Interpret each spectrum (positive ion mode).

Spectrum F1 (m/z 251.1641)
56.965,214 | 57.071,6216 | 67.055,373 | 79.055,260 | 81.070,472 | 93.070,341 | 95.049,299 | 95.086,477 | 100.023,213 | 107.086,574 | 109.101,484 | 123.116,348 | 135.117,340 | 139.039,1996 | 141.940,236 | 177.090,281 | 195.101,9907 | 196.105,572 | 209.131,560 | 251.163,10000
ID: [M+H]+ of 3,5-Di-Tert-Butyl-4-Hydroxybenzoic Acid (C15H22O3); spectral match. CC(C)(C)c1cc(C(=O)O)cc(C(C)(C)C)c1O. tR 5.6 min.
Fragment ions: 57.071: C4H9+ from *C(C)(C)C; 95.049: C6H7O+; 139.039: C7H7O3+; 177.090: C11H13O2+ loss of C4H10O; 195.101: C11H15O3+ from *c1cc(C(=O)O)cc(C(C)(C)C)c1O; 251.163: C15H23O3+ (precursor)

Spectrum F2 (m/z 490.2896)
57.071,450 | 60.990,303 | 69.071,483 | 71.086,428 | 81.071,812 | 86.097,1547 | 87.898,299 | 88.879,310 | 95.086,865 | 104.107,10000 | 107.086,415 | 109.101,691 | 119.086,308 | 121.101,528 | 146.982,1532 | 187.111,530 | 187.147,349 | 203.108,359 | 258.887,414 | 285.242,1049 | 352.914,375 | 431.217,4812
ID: Tentative: LPC 14:0 (C22H46NO7P, [M+Na]+). tR 5.6 min.
Fragment ions: 86.097: C5H12N+; 104.107: C5H14NO+; 146.982: C2H5NaO4P+; 431.217: C19H37NaO7P+ loss of C3H9N

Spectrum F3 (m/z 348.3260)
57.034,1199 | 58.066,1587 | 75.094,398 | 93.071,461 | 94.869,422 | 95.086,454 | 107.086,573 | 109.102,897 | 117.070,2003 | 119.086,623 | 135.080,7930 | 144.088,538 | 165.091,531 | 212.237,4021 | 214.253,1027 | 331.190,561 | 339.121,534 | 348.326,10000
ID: Ion formula C23H42NO+; adduct and structure open. (p = 1.00). tR 5.7 min.
Fragment ions: 57.034: C3H5O+; 58.066: C3H8N+; 93.071: C7H9+; 95.086: C7H11+; 107.086: C8H11+; 109.102: C8H13+; 117.070: C9H9+; 119.086: C9H11+; 135.080: C9H11O+; 212.237: C14H30N+; 214.253: C14H32N+; 348.326: C23H42NO+ (precursor)
Structure candidates for C23H42NO [M]+, most likely first: 0.15 dodecyl-[[2-(1-hydroxyethyl)phenyl]methyl]-dimethylazanium, CCCCCCCCCCCC[N+](C)(C)Cc1ccccc1C(C)O; 0.05 CCCCCCCCCCCC[N+](C)(C)C(C)C(O)c1ccccc1; 0.80 none of these

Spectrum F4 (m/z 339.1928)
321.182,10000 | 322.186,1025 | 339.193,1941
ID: Ion C20H28NaO3+, likely [M+Na]+ of C20H28O3; structure open. (p = 0.91). tR 5.9 min.
Fragment ions: 321.182: C20H26NaO2+ loss of H2O; 339.193: C20H28NaO3+ (precursor)
Structure candidates for C20H28O3 [M+Na]+, most likely first: 0.46 CC(C)(O)c1ccc2c(c1)CCC1C(C)(C(=O)O)CCCC21C; 0.10 CC(C)c1ccc2c(c1)C(O)CC1C(C)(C(=O)O)CCCC21C; 0.44 none of these

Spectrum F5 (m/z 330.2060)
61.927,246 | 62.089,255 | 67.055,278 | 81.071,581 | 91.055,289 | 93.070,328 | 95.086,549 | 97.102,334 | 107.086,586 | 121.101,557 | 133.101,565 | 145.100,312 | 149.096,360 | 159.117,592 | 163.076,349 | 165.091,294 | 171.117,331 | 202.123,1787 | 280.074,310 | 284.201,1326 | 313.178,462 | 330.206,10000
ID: Ion formula C20H28NO3+; adduct and structure open. (p = 0.98). tR 5.9 min.
Fragment ions: 67.055: C5H7+; 81.071: C6H9+; 91.055: C7H7+; 93.070: C7H9+; 95.086: C7H11+; 97.102: C7H13+; 107.086: C8H11+; 121.101: C9H13+; 133.101: C10H13+; 149.096: C10H13O+; 159.117: C12H15+; 163.076: C10H11O2+; 165.091: C10H13O2+; 171.117: C13H15+; 202.123: C13H16NO+; 284.201: C19H26NO+ loss of CH2O2; 330.206: C20H28NO3+ (precursor)
Structure candidates for C20H27NO3 [M+H]+, most likely first: 0.19 Trilostane, CC12CCC3C(CCC45OC4C(O)=C(C#N)CC35C)C1CCC2O; 0.11 CC(C)c1ccc2c(c1)NC(=O)CC1C(C)(C(=O)O)CCCC21C; 0.09 CC(C)c1ccc2c(c1)C(=NO)CC1C(C)(C(=O)O)CCCC21C; 0.06 CC1(C(=O)O)CCCC2(C)C1CCC1(C)C3=C(CCC12)C(=O)N=C3 (in silico); 0.55 none of these

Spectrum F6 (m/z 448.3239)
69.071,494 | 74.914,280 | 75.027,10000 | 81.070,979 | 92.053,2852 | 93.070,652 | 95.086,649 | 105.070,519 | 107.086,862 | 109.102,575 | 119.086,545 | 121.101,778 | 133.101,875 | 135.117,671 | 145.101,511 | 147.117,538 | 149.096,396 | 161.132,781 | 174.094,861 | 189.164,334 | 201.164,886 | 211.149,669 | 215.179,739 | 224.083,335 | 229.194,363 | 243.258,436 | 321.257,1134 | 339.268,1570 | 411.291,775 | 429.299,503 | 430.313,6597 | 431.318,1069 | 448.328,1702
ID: Ion formula C27H46NO2S+; adduct and structure open. This ion alone may not settle the call. (p = 0.96). tR 5.9 min.
Fragment ions: 69.071: C5H9+; 75.027: C3H7S+; 81.070: C6H9+; 92.053: C3H10NS+; 93.070: C7H9+; 95.086: C7H11+; 105.070: C8H9+; 107.086: C8H11+; 109.102: C8H13+; 119.086: C9H11+; 121.101: C9H13+; 133.101: C10H13+; 135.117: C10H15+; 145.101: C11H13+; 147.117: C11H15+; 161.132: C12H17+; 174.094: C8H16NOS+; 201.164: C15H21+; 211.149: C16H19+; 339.268: C24H35O+; 448.328: C27H46NO2S+ (precursor)

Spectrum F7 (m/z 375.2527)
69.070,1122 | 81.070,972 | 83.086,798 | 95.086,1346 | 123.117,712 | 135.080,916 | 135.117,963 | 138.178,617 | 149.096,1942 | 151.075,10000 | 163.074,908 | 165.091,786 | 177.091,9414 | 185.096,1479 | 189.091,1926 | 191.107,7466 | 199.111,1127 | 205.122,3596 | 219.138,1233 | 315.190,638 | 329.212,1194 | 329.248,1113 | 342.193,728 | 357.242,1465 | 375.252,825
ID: Ion formula C23H35O4+; adduct and structure open. (p = 1.00). tR 6.1 min.
Fragment ions: 69.070: C5H9+; 81.070: C6H9+; 83.086: C6H11+; 95.086: C7H11+; 123.117: C9H15+; 135.080: C9H11O+; 135.117: C10H15+; 149.096: C10H13O+; 151.075: C9H11O2+; 165.091: C10H13O2+; 177.091: C11H13O2+; 185.096: C13H13O+; 189.091: C12H13O2+; 191.107: C12H15O2+; 205.122: C13H17O2+; 219.138: C14H19O2+; 329.212: C21H29O3+ loss of C2H6O; 329.248: C22H33O2+ loss of CH2O2; 375.252: C23H35O4+ (precursor)

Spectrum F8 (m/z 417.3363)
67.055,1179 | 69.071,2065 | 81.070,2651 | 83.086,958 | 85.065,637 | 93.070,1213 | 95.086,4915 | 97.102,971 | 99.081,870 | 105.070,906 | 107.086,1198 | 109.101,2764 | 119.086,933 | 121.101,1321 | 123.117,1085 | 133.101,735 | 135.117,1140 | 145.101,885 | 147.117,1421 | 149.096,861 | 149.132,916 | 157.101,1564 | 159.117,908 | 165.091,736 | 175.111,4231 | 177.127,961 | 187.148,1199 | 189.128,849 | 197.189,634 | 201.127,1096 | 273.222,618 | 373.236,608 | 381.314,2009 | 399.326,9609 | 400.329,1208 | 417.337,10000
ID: Level 3: related to the [M+H-H2O]+ ion of cholestan-6-oxo-3,5-diol (LMST01010126), CC(C)CCCC(C)C1CCC2C3CC(=O)C4(O)CC(O)CCC4(C)C3CCC12C, with +O (+15.9949 Da). That gives C27H45O3+. Probably an extra oxygen (hydroxylated or oxidized form); the site is not known. The scaffold is a hypothesis. tR 6.2 min.
Fragment ions: 67.055: C5H7+; 69.071: C5H9+; 81.070: C6H9+; 83.086: C6H11+; 85.065: C5H9O+; 93.070: C7H9+; 95.086: C7H11+; 97.102: C7H13+; 99.081: C6H11O+; 105.070: C8H9+; 107.086: C8H11+; 109.101: C8H13+; 119.086: C9H11+; 121.101: C9H13+; 123.117: C9H15+; 133.101: C10H13+; 135.117: C10H15+; 145.101: C11H13+; 147.117: C11H15+; 149.096: C10H13O+; 149.132: C11H17+; 157.101: C12H13+; 159.117: C12H15+; 175.111: C12H15O+; 177.127: C12H17O+; 187.148: C14H19+; 189.128: C13H17O+; 201.127: C14H17O+; 399.326: C27H43O2+ loss of H2O; 417.337: C27H45O3+ (precursor)

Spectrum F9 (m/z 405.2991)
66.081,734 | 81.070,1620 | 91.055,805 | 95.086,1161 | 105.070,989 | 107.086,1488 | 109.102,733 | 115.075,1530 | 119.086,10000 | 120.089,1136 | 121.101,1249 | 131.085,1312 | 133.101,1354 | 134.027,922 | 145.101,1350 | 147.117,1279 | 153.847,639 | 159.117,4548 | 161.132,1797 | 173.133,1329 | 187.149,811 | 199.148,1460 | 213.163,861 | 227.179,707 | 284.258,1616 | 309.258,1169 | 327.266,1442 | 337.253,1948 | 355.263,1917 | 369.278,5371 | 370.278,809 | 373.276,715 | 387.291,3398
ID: Ion formula C25H41O4+; adduct and structure open. (p = 0.99). tR 6.3 min.
Fragment ions: 81.070: C6H9+; 91.055: C7H7+; 95.086: C7H11+; 105.070: C8H9+; 107.086: C8H11+; 109.102: C8H13+; 115.075: C6H11O2+; 119.086: C9H11+; 121.101: C9H13+; 131.085: C10H11+; 133.101: C10H13+; 145.101: C11H13+; 147.117: C11H15+; 159.117: C12H15+; 161.132: C12H17+; 173.133: C13H17+; 187.149: C14H19+; 199.148: C15H19+; 213.163: C16H21+; 227.179: C17H23+; 309.258: C23H33+ loss of C2H8O4; 337.253: C24H33O+ loss of CH8O3; 355.263: C24H35O2+ loss of CH6O2; 369.278: C25H37O2+ loss of 2 H2O; 387.291: C25H39O3+ loss of H2O

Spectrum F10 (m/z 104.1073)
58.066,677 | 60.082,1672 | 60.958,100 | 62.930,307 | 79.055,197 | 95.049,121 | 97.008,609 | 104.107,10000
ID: Ion formula C5H14NO+; adduct and structure open. May be an in-source fragment. (p = 1.00). tR 6.3 min.
Fragment ions: 58.066: C3H8N+ loss of C2H6O; 60.082: C3H10N+ loss of C2H4O; 104.107: C5H14NO+ (precursor)

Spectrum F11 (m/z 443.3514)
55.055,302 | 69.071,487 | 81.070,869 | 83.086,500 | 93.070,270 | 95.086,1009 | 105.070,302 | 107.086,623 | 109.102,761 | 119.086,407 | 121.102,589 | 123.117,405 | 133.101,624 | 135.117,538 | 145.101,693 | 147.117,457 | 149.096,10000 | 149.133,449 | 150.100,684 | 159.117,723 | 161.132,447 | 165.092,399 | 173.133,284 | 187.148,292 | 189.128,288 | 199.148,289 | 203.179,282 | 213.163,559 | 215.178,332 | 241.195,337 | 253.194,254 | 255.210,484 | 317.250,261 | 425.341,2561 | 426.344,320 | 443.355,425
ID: Ion formula C29H47O3+; adduct and structure open. (p = 0.99). tR 6.3 min.
Fragment ions: 69.071: C5H9+; 81.070: C6H9+; 83.086: C6H11+; 95.086: C7H11+; 107.086: C8H11+; 109.102: C8H13+; 119.086: C9H11+; 121.102: C9H13+; 123.117: C9H15+; 133.101: C10H13+; 135.117: C10H15+; 145.101: C11H13+; 147.117: C11H15+; 149.096: C10H13O+; 149.133: C11H17+; 159.117: C12H15+; 161.132: C12H17+; 213.163: C16H21+; 425.341: C29H45O2+ loss of H2O; 443.355: C29H47O3+ (precursor)

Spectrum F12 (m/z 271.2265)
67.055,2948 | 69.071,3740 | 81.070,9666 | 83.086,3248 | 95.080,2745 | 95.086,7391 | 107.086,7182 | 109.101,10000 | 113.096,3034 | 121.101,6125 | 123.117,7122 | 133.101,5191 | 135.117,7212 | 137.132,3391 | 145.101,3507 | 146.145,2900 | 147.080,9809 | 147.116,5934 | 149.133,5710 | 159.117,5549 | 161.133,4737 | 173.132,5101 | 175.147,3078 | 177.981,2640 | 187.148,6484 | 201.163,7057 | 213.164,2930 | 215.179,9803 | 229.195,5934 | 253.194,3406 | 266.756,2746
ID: Ion formula C16H31O3+; adduct and structure open. (p = 0.98). tR 6.4 min.
Fragment ions: 67.055: C5H7+; 69.071: C5H9+; 81.070: C6H9+; 83.086: C6H11+; 95.086: C7H11+; 107.086: C8H11+; 109.101: C8H13+; 113.096: C7H13O+; 121.101: C9H13+; 123.117: C9H15+; 133.101: C10H13+; 135.117: C10H15+; 137.132: C10H17+; 145.101: C11H13+; 147.116: C11H15+; 149.133: C11H17+; 173.132: C13H17+ loss of C3H14O3; 175.147: C13H19+ loss of C3H12O3; 187.148: C14H19+ loss of C2H12O3; 201.163: C15H21+ loss of CH10O3

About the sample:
Source: Rattus norvegicus
Instrument: Q Exactive
Extract: methanol-water methanol-water (1:1)
Method: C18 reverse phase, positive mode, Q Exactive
Material: feces
Treatment: control diet
Strain: Sprague Dawley
Time: time point 2
Latitude and longitude as deposited: 42.06 N, 87.67 W
Project: ONR Primary - Stool and Plasma
